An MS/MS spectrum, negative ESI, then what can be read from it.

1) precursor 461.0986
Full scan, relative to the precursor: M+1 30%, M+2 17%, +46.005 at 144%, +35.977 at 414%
108.011 7 C2H3FNO3-
124.165 7
231.832 6
314.009 6 C9H3F3N7OS- (loss of C6H13NO3)
329.003 29
347.013 16 C8H5F2N8O4S- (loss of C7H11F)
443.090 14 C15H14F3N8O3S- (loss of H2O)
461.099 100 precursor
Result: The ion is best explained as C15H16F3N8O4S-. Eluted at 5.8 min. CE 30.

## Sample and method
Mass spectrometer: Thermo Orbitrap Exploris 120
Treatment: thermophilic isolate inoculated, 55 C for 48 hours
Material: sterilized milk culture
Group: thermophile
Strain: isolate GR1
Method: negative ion mode
This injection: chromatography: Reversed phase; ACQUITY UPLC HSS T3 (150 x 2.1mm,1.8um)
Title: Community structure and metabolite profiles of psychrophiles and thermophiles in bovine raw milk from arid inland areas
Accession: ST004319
